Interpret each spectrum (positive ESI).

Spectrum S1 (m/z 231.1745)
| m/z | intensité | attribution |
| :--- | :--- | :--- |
| 95.0856 | 17 | C7H11+ |
| 119.0856 | 19 | C9H11+ |
| 138.0187 | 18 |  |
| 143.0856 | 15 | C11H11+ (loss of C5H12O) |
| 156.0292 | 41 |  |
| 157.1013 | 25 | C12H13+ (loss of C4H10O) |
| 161.0962 | 100 | C11H13O+ (loss of C5H10) |
| 162.0999 | 6 |  |
| 171.1169 | 29 | C13H15+ (loss of C3H8O) |
| 175.1117 | 8 | C12H15O+ (loss of C4H8) |
| 204.1022 | 9 |  |
| 213.1639 | 87 | C16H21+ (loss of H2O) |
| 214.1671 | 8 |  |
| 231.1747 | 11 | C16H23O+ (precursor) |
Assignment: Composition C16H23O+; not identified further. tR 7.4 min.

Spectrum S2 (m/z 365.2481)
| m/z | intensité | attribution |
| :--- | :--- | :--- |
| 133.1013 | 31 | C10H13+ |
| 145.1012 | 17 | C11H13+ |
| 147.1168 | 25 | C11H15+ |
| 185.1326 | 96 | C14H17+ |
| 187.1482 | 50 | C14H19+ |
| 199.1481 | 27 | C15H19+ |
| 223.1482 | 19 | C17H19+ |
| 251.1795 | 43 | C19H23+ |
| 265.1951 | 24 | C20H25+ |
| 266.2029 | 100 | C20H26+• |
| 267.2082 | 20 |  |
| 305.2262 | 22 | C23H29+ (loss of C2H4O2) |
| 319.2419 | 27 | C24H31+ (loss of CH2O2) |
| 365.2472 | 92 | C25H33O2+ (precursor) |
Assignment: Composition C25H33O2+; not identified further. tR 7.4 min.

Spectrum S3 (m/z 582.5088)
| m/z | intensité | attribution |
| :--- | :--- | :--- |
| 81.0700 | 9 | C6H9+ |
| 95.0856 | 10 | C7H11+ |
| 250.2530 | 9 | C17H32N+ |
| 268.2637 | 20 | C17H34NO+ |
| 278.2480 | 7 | C18H32NO+ |
| 500.4829 | 33 | C34H62NO+ (loss of CH6O4) |
| 501.4869 | 6 |  |
| 517.4812 | 15 | C31H65O5+ (loss of C4H3N) |
| 518.4886 | 9 |  |
| 535.4913 | 6 |  |
| 546.4889 | 100 | C35H64NO3+ (loss of 2 H2O) |
| 547.4921 | 17 |  |
| 563.4865 | 24 |  |
| 564.4951 | 20 |  |
Assignment: Composition C35H68NO5+; not identified further. tR 7.5 min.

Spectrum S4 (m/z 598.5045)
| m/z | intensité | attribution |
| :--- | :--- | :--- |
| 81.0700 | 23 | C6H9+ |
| 95.0856 | 21 | C7H11+ |
| 268.2637 | 29 | C17H34NO+ |
| 284.2586 | 31 | C17H34NO2+ |
| 516.4780 | 96 | C34H62NO2+ (loss of CH6O4) |
| 517.4818 | 20 |  |
| 519.4595 | 22 |  |
| 534.4888 | 100 | C34H64NO3+ (loss of CH2O2 + H2O) |
| 535.4918 | 19 |  |
| 562.4830 | 96 | C35H64NO4+ (loss of 2 H2O) |
| 563.4866 | 23 |  |
| 580.4933 | 85 | C35H66NO5+ (loss of H2O) |
| 581.4964 | 19 |  |
| 598.5072 | 40 | C35H68NO6+ (precursor) |
Assignment: Composition C35H68NO6+; not identified further. tR 7.5 min.

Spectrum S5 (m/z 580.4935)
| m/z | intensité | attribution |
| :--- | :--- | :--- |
| 81.0699 | 6 | C6H9+ |
| 95.0856 | 7 | C7H11+ |
| 113.0962 | 6 | C7H13O+ |
| 250.2531 | 5 | C17H32N+ |
| 266.2482 | 6 | C17H32NO+ |
| 268.2637 | 13 | C17H34NO+ |
| 284.2584 | 9 | C17H34NO2+ |
| 516.4777 | 54 | C34H62NO2+ (loss of CH2O2 + H2O) |
| 517.4811 | 12 |  |
| 534.4885 | 24 | C34H64NO3+ (loss of CH2O2) |
| 535.4925 | 6 |  |
| 562.4828 | 100 | C35H64NO4+ (loss of H2O) |
| 563.4861 | 23 |  |
| 580.4926 | 10 | C35H66NO5+ (precursor) |
Assignment: Composition C35H66NO5+; not identified further. May be an in-source fragment of S4. tR 7.5 min.

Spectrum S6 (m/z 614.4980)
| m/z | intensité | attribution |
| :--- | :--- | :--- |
| 67.0544 | 14 | C5H7+ |
| 81.0700 | 21 | C6H9+ |
| 89.0598 | 15 |  |
| 95.0857 | 20 | C7H11+ |
| 240.2323 | 23 | C15H30NO+ |
| 268.2638 | 23 | C17H34NO+ |
| 472.4517 | 51 | C32H58NO+ |
| 490.4620 | 65 | C32H60NO2+ |
| 518.4573 | 100 | C33H60NO3+ (loss of C2H8O4) |
| 519.4608 | 19 |  |
| 536.4683 | 80 | C33H62NO4+ (loss of C2H6O3) |
| 554.4789 | 18 | C33H64NO5+ (loss of C2H4O2) |
| 596.4896 | 17 | C35H66NO6+ (loss of H2O) |
| 614.5000 | 21 | C35H68NO7+ (precursor) |
Assignment: Level 4: C35H67NO7 | [M+H]+. tR 7.6 min.

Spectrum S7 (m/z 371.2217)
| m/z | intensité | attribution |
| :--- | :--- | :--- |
| 93.0700 | 10 | C7H9+ |
| 95.0856 | 12 | C7H11+ |
| 107.0856 | 13 | C8H11+ |
| 109.1013 | 13 | C8H13+ |
| 121.1013 | 11 |  |
| 135.1169 | 24 | C10H15+ |
| 147.0653 | 8 | C6H11O4+ |
| 149.1326 | 9 | C11H17+ |
| 177.1639 | 9 | C13H21+ |
| 179.0340 | 55 | C9H7O4+ |
| 181.0496 | 68 | C9H9O4+ |
| 197.0446 | 59 |  |
| 221.0810 | 9 | C12H13O4+ |
| 371.2215 | 100 | C23H31O4+ (precursor) |
Assignment: Composition C23H31O4+; not identified further. Another ion of the same compound would help confirm this. tR 7.6 min.

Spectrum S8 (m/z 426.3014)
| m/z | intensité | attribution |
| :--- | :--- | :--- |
| 57.0702 | 13 | C4H9+ |
| 69.0700 | 64 | C5H9+ |
| 81.0699 | 9 | C6H9+ |
| 83.0855 | 18 | C6H11+ |
| 93.0699 | 7 | C7H9+ |
| 95.0856 | 10 | C7H11+ |
| 107.0856 | 8 | C8H11+ |
| 120.0808 | 100 | C8H10N+ |
| 121.1012 | 6 |  |
| 125.1325 | 7 | C9H17+ |
| 135.1168 | 7 | C10H15+ |
| 166.0862 | 91 | C9H12NO2+ |
| 267.1743 | 7 | C19H23O+ |
| 409.3102 | 11 |  |
Assignment: Ion C27H40NO3+, likely [M+H]+ of C27H39NO3; structure open. tR 7.7 min.

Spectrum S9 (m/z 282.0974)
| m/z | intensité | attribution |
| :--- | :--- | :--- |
| 57.0702 | 5 | C4H9+ |
| 67.0544 | 6 | C5H7+ |
| 69.0700 | 10 | C5H9+ |
| 81.0699 | 9 | C6H9+ |
| 83.0856 | 9 | C6H11+ |
| 95.0856 | 10 | C7H11+ |
| 96.0889 | 5 |  |
| 97.1012 | 8 | C7H13+ |
| 109.1013 | 7 | C8H13+ |
| 193.0735 | 18 | C10H11NO3+• |
| 246.2299 | 7 |  |
| 264.0868 | 32 | C13H14NO5+ (loss of H2O) |
| 264.2405 | 9 |  |
| 282.0973 | 100 | C13H16NO6+ (precursor) |
Assignment: Tentative composition C13H16NO6+. tR 7.7 min.

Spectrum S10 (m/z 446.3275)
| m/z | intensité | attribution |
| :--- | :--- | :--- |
| 57.0702 | 15 | C4H9+ |
| 69.0700 | 70 | C5H9+ |
| 83.0856 | 23 | C6H11+ |
| 91.0542 | 11 | C7H7+ |
| 105.0700 | 17 | C8H9+ |
| 125.1326 | 14 | C9H17+ |
| 136.0758 | 100 | C8H10NO+ |
| 161.1325 | 46 | C12H17+ |
| 165.0547 | 61 | C9H9O3+ |
| 182.0813 | 100 | C9H12NO3+ |
| 243.1745 | 12 | C17H23O+ |
| 409.3108 | 16 |  |
| 427.3206 | 50 |  |
| 428.3242 | 28 |  |
Assignment: Composition C27H44NO4+; not identified further. tR 7.7 min.

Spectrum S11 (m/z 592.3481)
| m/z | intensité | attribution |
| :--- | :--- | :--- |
| 69.0336 | 37 | C4H5O+ |
| 74.0237 | 31 | C2H4NO2+ |
| 81.0699 | 17 | C6H9+ |
| 95.0855 | 23 | C7H11+ |
| 111.0440 | 29 | C6H7O2+ |
| 153.0546 | 53 | C8H9O3+ |
| 184.0603 | 19 | C8H10NO4+ |
| 221.0808 | 52 | C12H13O4+ |
| 237.0757 | 37 | C12H13O5+ |
| 250.2528 | 84 | C17H32N+ |
| 294.0972 | 79 | C14H16NO6+ |
| 296.2582 | 100 | C18H34NO2+ |
| 514.3161 | 42 | C30H44NO6+ (loss of C2H6O3) |
| 532.3270 | 78 | C30H46NO7+ (loss of C2H4O2) |
Assignment: Composition C32H50NO9+; not identified further. tR 7.8 min.

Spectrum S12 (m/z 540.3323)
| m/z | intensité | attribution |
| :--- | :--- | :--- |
| 67.0544 | 29 | C5H7+ |
| 79.0543 | 28 | C6H7+ |
| 81.0699 | 40 | C6H9+ |
| 93.0699 | 46 | C7H9+ |
| 95.0855 | 34 | C7H11+ |
| 107.0855 | 35 | C8H11+ |
| 121.1012 | 36 |  |
| 135.1168 | 32 | C10H15+ |
| 149.1325 | 19 | C11H17+ |
| 156.1384 | 29 | C9H18NO+ |
| 161.0597 | 42 | C10H9O2+ |
| 170.1539 | 100 | C10H20NO+ |
| 208.0968 | 28 | C11H14NO3+ |
| 261.2213 | 50 | C18H29O+ |
Assignment: Composition C32H46NO6+; not identified further. Another ion of the same compound would help confirm this. tR 7.8 min.

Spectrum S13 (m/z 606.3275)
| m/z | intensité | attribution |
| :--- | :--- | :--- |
| 69.0336 | 14 | C4H5O+ |
| 153.0546 | 100 | C8H9O3+ |
| 191.0339 | 51 | C10H7O4+ |
| 206.0447 | 16 | C10H8NO4+ |
| 233.0444 | 28 | C12H9O5+ |
| 250.2530 | 21 | C17H32N+ |
| 296.2583 | 18 | C18H34NO2+ |
| 308.0763 | 10 | C14H14NO7+ |
| 338.2688 | 10 | C20H36NO3+ |
| 486.2850 | 41 | C28H40NO6+ |
| 528.2958 | 50 | C30H42NO7+ (loss of C2H6O3) |
| 529.2990 | 10 |  |
| 546.3064 | 47 | C30H44NO8+ (loss of C2H4O2) |
| 606.3261 | 22 | C32H48NO10+ (precursor) |
Assignment: Composition C32H48NO10+; not identified further. tR 7.8 min.

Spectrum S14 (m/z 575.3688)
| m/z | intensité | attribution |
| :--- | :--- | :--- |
| 57.0702 | 30 | C4H9+ |
| 67.0544 | 42 | C5H7+ |
| 71.0856 | 22 | C5H11+ |
| 81.0699 | 56 | C6H9+ |
| 93.0699 | 27 | C7H9+ |
| 95.0855 | 54 | C7H11+ |
| 107.0855 | 18 | C8H11+ |
| 109.1012 | 29 | C8H13+ |
| 121.1012 | 22 |  |
| 161.0597 | 18 | C10H9O2+ |
| 189.0913 | 17 | C12H13O2+ |
| 208.0969 | 100 | C11H14NO3+ |
| 224.0916 | 23 | C11H14NO4+ |
| 261.2214 | 26 | C18H29O+ |
Assignment: Composition C32H51N2O7+; not identified further. Another ion of the same compound would help confirm this. tR 7.8 min.

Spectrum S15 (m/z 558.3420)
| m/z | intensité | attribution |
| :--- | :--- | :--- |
| 67.0544 | 24 | C5H7+ |
| 79.0543 | 20 | C6H7+ |
| 81.0699 | 32 | C6H9+ |
| 93.0699 | 35 | C7H9+ |
| 95.0856 | 27 | C7H11+ |
| 107.0856 | 25 | C8H11+ |
| 121.1012 | 29 |  |
| 135.1169 | 28 | C10H15+ |
| 149.1325 | 16 | C11H17+ |
| 161.0598 | 43 | C10H9O2+ |
| 176.0706 | 16 | C10H10NO2+ |
| 189.0913 | 19 | C12H13O2+ |
| 208.0969 | 100 | C11H14NO3+ |
| 261.2214 | 57 | C18H29O+ |
Assignment: Ion C32H48NO7+, likely [M+H]+ of C32H47NO7; structure open. tR 7.8 min.

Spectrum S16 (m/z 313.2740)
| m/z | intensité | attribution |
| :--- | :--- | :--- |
| 57.0338 | 13 | C3H5O+ |
| 57.0702 | 48 | C4H9+ |
| 67.0544 | 10 | C5H7+ |
| 69.0700 | 16 | C5H9+ |
| 71.0856 | 40 | C5H11+ |
| 81.0700 | 19 | C6H9+ |
| 83.0856 | 16 | C6H11+ |
| 85.1012 | 24 | C6H13+ |
| 95.0856 | 27 | C7H11+ |
| 97.1012 | 10 | C7H13+ |
| 109.1013 | 17 | C8H13+ |
| 123.1169 | 8 | C9H15+ |
| 273.0758 | 13 |  |
| 313.2758 | 100 | C19H37O3+ (precursor) |
Assignment: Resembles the [M+H-H2O]+ spectrum of MG 12:0 (m/z 257.2111); the precursor differs by +C4H8. That gives C19H37O3+. Reads as C4H8 more (longer chain). The link is tentative. tR 7.8 min.

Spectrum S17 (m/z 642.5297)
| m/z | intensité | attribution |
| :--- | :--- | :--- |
| 81.0699 | 15 | C6H9+ |
| 95.0855 | 17 | C7H11+ |
| 250.2530 | 22 | C17H32N+ |
| 268.2635 | 55 | C17H34NO+ |
| 500.4826 | 62 | C34H62NO+ |
| 518.4933 | 93 | C34H64NO2+ |
| 519.4967 | 19 |  |
| 546.4884 | 85 | C35H64NO3+ (loss of C2H8O4) |
| 547.4916 | 17 |  |
| 564.4981 | 100 | C35H66NO4+ (loss of C2H6O3) |
| 565.5017 | 21 |  |
| 582.5088 | 24 | C35H68NO5+ (loss of C2H4O2) |
| 624.5206 | 21 | C37H70NO6+ (loss of H2O) |
| 642.5308 | 30 | C37H72NO7+ (precursor) |
Assignment: Tentative composition C37H72NO7+. tR 8.0 min.

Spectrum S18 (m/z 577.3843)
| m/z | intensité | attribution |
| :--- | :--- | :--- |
| 67.0537 | 19 | C5H7+ |
| 81.0700 | 27 | C6H9+ |
| 95.0856 | 24 | C7H11+ |
| 109.1013 | 12 | C8H13+ |
| 119.0856 | 41 | C9H11+ |
| 147.0805 | 11 | C10H11O+ |
| 189.0913 | 16 | C12H13O2+ |
| 207.1021 | 11 | C12H15O3+ |
| 208.0969 | 100 | C11H14NO3+ |
| 224.0918 | 30 | C11H14NO4+ |
| 248.0918 | 21 | C13H14NO4+ |
| 262.1076 | 10 | C14H16NO4+ |
| 263.2370 | 12 | C18H31O+ |
| 542.3480 | 17 | C32H48NO6+ (loss of H2O + NH3) |
Assignment: Ion C32H53N2O7+, likely [M+NH4]+ of C32H49NO7; structure open. tR 8.1 min.

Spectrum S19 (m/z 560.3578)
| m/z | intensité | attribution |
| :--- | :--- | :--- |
| 67.0544 | 35 | C5H7+ |
| 69.0700 | 13 | C5H9+ |
| 81.0700 | 49 | C6H9+ |
| 93.0700 | 14 | C7H9+ |
| 95.0856 | 46 | C7H11+ |
| 109.1013 | 22 | C8H13+ |
| 147.0805 | 17 | C10H11O+ |
| 161.0598 | 45 | C10H9O2+ |
| 176.0708 | 17 | C10H10NO2+ |
| 189.0913 | 23 | C12H13O2+ |
| 208.0970 | 100 | C11H14NO3+ |
| 224.0920 | 20 | C11H14NO4+ |
| 248.0920 | 21 | C13H14NO4+ |
| 263.2371 | 14 | C18H31O+ |
Assignment: Composition C32H50NO7+; not identified further. tR 8.3 min.

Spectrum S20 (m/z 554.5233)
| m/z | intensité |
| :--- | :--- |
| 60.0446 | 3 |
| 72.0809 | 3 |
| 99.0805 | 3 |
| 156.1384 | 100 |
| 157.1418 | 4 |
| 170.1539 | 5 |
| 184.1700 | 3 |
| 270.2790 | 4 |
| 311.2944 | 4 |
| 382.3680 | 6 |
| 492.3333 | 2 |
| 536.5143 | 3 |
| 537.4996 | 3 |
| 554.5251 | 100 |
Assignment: Not annotated. tR 8.3 min.

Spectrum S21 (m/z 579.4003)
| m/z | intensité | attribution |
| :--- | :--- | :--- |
| 69.0700 | 13 | C5H9+ |
| 81.0700 | 16 | C6H9+ |
| 83.0856 | 14 | C6H11+ |
| 95.0856 | 21 | C7H11+ |
| 109.1013 | 11 | C8H13+ |
| 147.0805 | 13 | C10H11O+ |
| 182.1541 | 21 | C11H20NO+ |
| 189.0913 | 22 | C12H13O2+ |
| 207.1018 | 12 | C12H15O3+ |
| 208.0969 | 100 | C11H14NO3+ |
| 224.0918 | 29 | C11H14NO4+ |
| 248.0919 | 18 | C13H14NO4+ |
| 265.2525 | 13 | C18H33O+ |
| 544.3634 | 18 | C32H50NO6+ (loss of H2O + NH3) |
Assignment: Ion C32H55N2O7+, likely [M+NH4]+ of C32H51NO7; structure open. tR 8.5 min.

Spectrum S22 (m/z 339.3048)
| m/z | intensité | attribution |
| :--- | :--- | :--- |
| 57.0702 | 15 | C4H9+ |
| 67.0544 | 15 | C5H7+ |
| 69.0701 | 33 | C5H9+ |
| 81.0700 | 41 | C6H9+ |
| 83.0856 | 26 | C6H11+ |
| 95.0856 | 48 | C7H11+ |
| 97.1013 | 20 | C7H13+ |
| 107.0856 | 22 | C8H11+ |
| 109.1013 | 31 | C8H13+ |
| 121.1013 | 26 |  |
| 123.1169 | 17 | C9H15+ |
| 135.1169 | 24 | C10H15+ |
| 149.1326 | 21 | C11H17+ |
| 339.3059 | 100 | C25H39+ (precursor) |
Assignment: Tentative composition C25H39+. tR 8.5 min.
Possible structures for C25H42O2 [M+H-2H2O]+ (probability): CC(=CCCC(C)C1CCC2(C)CC3(O)C(C)CCC3C(C)=CCC12)CO: 11% | CC(=CCCC(C)C1(O)CCC(C)=CCC=C(C)CCC=C(C)CC1)CO: 4% | other: 85%

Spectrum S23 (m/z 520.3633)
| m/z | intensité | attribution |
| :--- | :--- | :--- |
| 57.0702 | 78 | C4H9+ |
| 71.0856 | 64 | C5H11+ |
| 81.0699 | 46 | C6H9+ |
| 95.0856 | 62 | C7H11+ |
| 163.0754 | 44 | C10H11O2+ |
| 189.0911 | 57 | C12H13O2+ |
| 191.1071 | 40 | C12H15O2+ |
| 204.1021 | 40 | C12H14NO2+ |
| 207.1019 | 100 | C12H15O3+ |
| 236.1281 | 54 | C13H18NO3+ |
| 250.1075 | 60 | C13H16NO4+ |
| 264.1231 | 84 | C14H18NO4+ |
| 282.1336 | 54 | C14H20NO5+ |
| 309.2788 | 86 | C20H37O2+ |
Assignment: Composition C30H50NO6+; not identified further. tR 8.6 min.

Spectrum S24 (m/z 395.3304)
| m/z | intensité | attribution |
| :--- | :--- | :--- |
| 57.0702 | 21 | C4H9+ |
| 69.0700 | 100 | C5H9+ |
| 81.0699 | 18 | C6H9+ |
| 83.0855 | 33 | C6H11+ |
| 95.0855 | 20 | C7H11+ |
| 109.1012 | 16 | C8H13+ |
| 121.1012 | 10 |  |
| 125.1325 | 14 | C9H17+ |
| 147.1168 | 15 | C11H15+ |
| 159.1169 | 14 | C12H15+ |
| 161.1325 | 15 | C12H17+ |
| 251.1794 | 13 | C19H23+ |
| 377.3198 | 11 | C28H41+ (loss of H2O) |
| 395.3289 | 20 | C28H43O+ (precursor) |
Assignment: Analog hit: ergocalciferol | C=C1CCC(O)CC1=CC=C1CCCC2(C)C1CCC2C(C)C=CC(C)C(C)C | [M+H]+ | delta -2.0157 | -H2. Ion C28H43O+, neutral C28H42O. Reads as two fewer hydrogens (one more ring or double bond). The link is tentative. tR 8.8 min.

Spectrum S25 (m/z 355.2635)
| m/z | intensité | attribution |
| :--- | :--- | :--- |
| 81.0700 | 46 | C6H9+ |
| 93.0700 | 29 | C7H9+ |
| 95.0856 | 72 | C7H11+ |
| 107.0856 | 40 | C8H11+ |
| 109.1013 | 55 | C8H13+ |
| 119.0856 | 35 | C9H11+ |
| 121.1012 | 32 |  |
| 145.1013 | 43 | C11H13+ |
| 147.1169 | 32 | C11H15+ |
| 149.1326 | 29 | C11H17+ |
| 161.1326 | 30 | C12H17+ |
| 187.1482 | 34 | C14H19+ |
| 308.9002 | 34 |  |
| 355.2624 | 100 | C24H35O2+ (precursor) |
Assignment: Ion C24H35O2+, likely [M+H-2H2O]+ of C24H38O4; structure open. tR 8.9 min.

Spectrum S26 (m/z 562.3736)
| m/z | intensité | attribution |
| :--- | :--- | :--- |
| 69.0700 | 13 | C5H9+ |
| 81.0699 | 13 | C6H9+ |
| 83.0856 | 12 | C6H11+ |
| 95.0856 | 16 | C7H11+ |
| 147.0805 | 16 | C10H11O+ |
| 161.0598 | 10 | C10H9O2+ |
| 176.0706 | 14 | C10H10NO2+ |
| 189.0912 | 20 | C12H13O2+ |
| 204.1019 | 9 | C12H14NO2+ |
| 205.0863 | 10 | C12H13O3+ |
| 207.1017 | 11 | C12H15O3+ |
| 208.0968 | 100 | C11H14NO3+ |
| 224.0918 | 25 | C11H14NO4+ |
| 248.0918 | 10 | C13H14NO4+ |
Assignment: Composition C32H52NO7+; not identified further. tR 8.9 min.

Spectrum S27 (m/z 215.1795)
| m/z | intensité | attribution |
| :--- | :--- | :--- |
| 131.0856 | 8 | C10H11+ (loss of C6H12) |
| 145.1012 | 100 | C11H13+ (loss of C5H10) |
| 146.1045 | 7 |  |
| 159.1168 | 12 | C12H15+ (loss of C4H8) |
| 173.1325 | 19 | C13H17+ (loss of C3H6) |
| 187.1482 | 6 | C14H19+ (loss of C2H4) |
| 215.1794 | 43 | C16H23+ (precursor) |
Assignment: Composition C16H23+; not identified further. tR 9.0 min.

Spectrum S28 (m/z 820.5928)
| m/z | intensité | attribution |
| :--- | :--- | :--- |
| 81.0699 | 8 | C6H9+ |
| 95.0856 | 12 | C7H11+ |
| 107.0856 | 9 | C8H11+ |
| 109.1012 | 9 | C8H13+ |
| 121.1012 | 8 |  |
| 135.1169 | 10 | C10H15+ |
| 184.0734 | 11 | C9H12O4+• |
| 199.1328 | 14 | C11H19O3+ |
| 231.1380 | 7 | C15H19O2+ |
| 283.2632 | 15 | C18H35O2+ |
| 349.2527 | 10 | C25H33O+ |
| 367.2629 | 30 | C25H35O2+ |
| 385.2736 | 100 | C25H37O3+ |
| 386.2771 | 16 |  |
Assignment: Ion C47H82NO10+, likely [M+NH4]+ of C47H78O10; structure open. tR 9.2 min.

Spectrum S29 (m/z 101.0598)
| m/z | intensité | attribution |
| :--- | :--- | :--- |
| 55.0546 | 100 | C4H7+ (loss of CH2O2) |
| 56.0579 | 3 |  |
| 57.0702 | 3 |  |
| 58.0291 | 3 |  |
| 59.0494 | 29 | C3H7O+ (loss of C2H2O) |
| 59.0607 | 11 |  |
| 60.0447 | 5 |  |
| 69.0336 | 3 |  |
| 83.0492 | 22 | C5H7O+ (loss of H2O) |
| 83.0856 | 4 |  |
| 101.0598 | 43 | C5H9O2+ (precursor) |
Assignment: Composition C5H9O2+; not identified further. Possibly formed in the source. tR 9.3 min.

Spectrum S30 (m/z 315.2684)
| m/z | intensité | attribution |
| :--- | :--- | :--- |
| 57.0338 | 26 | C3H5O+ |
| 95.0856 | 24 | C7H11+ |
| 109.1012 | 28 | C8H13+ |
| 119.0856 | 19 | C9H11+ |
| 121.1013 | 17 |  |
| 133.1012 | 30 | C10H13+ |
| 163.1482 | 18 | C12H19+ |
| 187.1484 | 23 | C14H19+ |
| 227.1795 | 17 | C17H23+ (loss of C5H12O) |
| 229.1952 | 31 | C17H25+ (loss of C5H10O) |
| 257.2265 | 22 | C19H29+ (loss of C3H6O) |
| 273.2215 | 16 | C19H29O+ (loss of C3H6) |
| 297.2579 | 32 | C22H33+ (loss of H2O) |
| 315.2681 | 100 | C22H35O+ (precursor) |
Assignment: Composition C22H35O+; not identified further. tR 9.3 min.
Possible structures for C22H34O [M+H]+ (probability): C=CC1(C)CC=C2C(CCC3C(C)(C(=O)CC)CCCC23C)C1: 12% | other: 88%

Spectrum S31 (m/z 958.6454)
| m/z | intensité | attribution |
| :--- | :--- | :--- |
| 67.0544 | 33 | C5H7+ |
| 81.0699 | 58 | C6H9+ |
| 95.0856 | 57 | C7H11+ |
| 109.1013 | 39 | C8H13+ |
| 121.1012 | 28 |  |
| 123.1169 | 27 | C9H15+ |
| 135.1169 | 21 | C10H15+ |
| 161.1325 | 20 | C12H17+ |
| 245.2265 | 70 | C18H29+ |
| 263.2371 | 100 | C18H31O+ |
| 337.2737 | 63 | C21H37O3+ |
| 371.2580 | 25 | C24H35O3+ |
| 389.2686 | 23 | C24H37O4+ |
| 407.2791 | 28 | C24H39O5+ |
Assignment: Level 3: DGDG 18:2_18:2 | C51H88O15 | [M+NH4]+. tR 9.4 min.

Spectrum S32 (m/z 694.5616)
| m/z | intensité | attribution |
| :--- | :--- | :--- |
| 67.0544 | 63 | C5H7+ |
| 69.0700 | 41 | C5H9+ |
| 81.0699 | 97 | C6H9+ |
| 83.0857 | 41 | C6H11+ |
| 95.0856 | 100 | C7H11+ |
| 109.1012 | 73 | C8H13+ |
| 119.0857 | 39 | C9H11+ |
| 121.1012 | 37 |  |
| 261.2218 | 40 | C18H29O+ |
| 275.2014 | 38 | C18H27O2+ |
| 337.2745 | 75 | C21H37O3+ |
| 339.2890 | 47 | C21H39O3+ |
| 531.4025 | 45 |  |
| 631.4926 | 37 | C39H67O6+ (loss of C2H9NO) |
Assignment: Formula C41H75NO7 ([M+H]+), rings plus double bonds: 5. No structure assigned. tR 9.5 min.

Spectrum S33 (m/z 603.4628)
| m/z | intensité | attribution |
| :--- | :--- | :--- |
| 67.0544 | 28 | C5H7+ |
| 69.0700 | 29 | C5H9+ |
| 81.0699 | 41 | C6H9+ |
| 83.0855 | 25 | C6H11+ |
| 95.0855 | 45 | C7H11+ |
| 107.0855 | 26 | C8H11+ |
| 109.1012 | 58 | C8H13+ |
| 121.1012 | 25 |  |
| 123.0441 | 26 | C7H7O2+ |
| 189.1639 | 37 | C14H21+ |
| 221.1172 | 32 | C13H17O3+ |
| 311.2005 | 31 | C21H27O2+ |
| 329.2110 | 100 | C21H29O3+ |
| 347.2216 | 41 | C21H31O4+ |
Assignment: Ion C37H63O6+, likely [M+H]+ of C37H62O6; structure open. tR 9.8 min.

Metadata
Sample origin: Alternaria
MS platform: Q Exactive
Method: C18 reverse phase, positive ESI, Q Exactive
Material: fungal culture extract
Extract: ethyl acetate
Time: 3 weeks
Project: Chemical and Genetic Fungal Diversity
Repository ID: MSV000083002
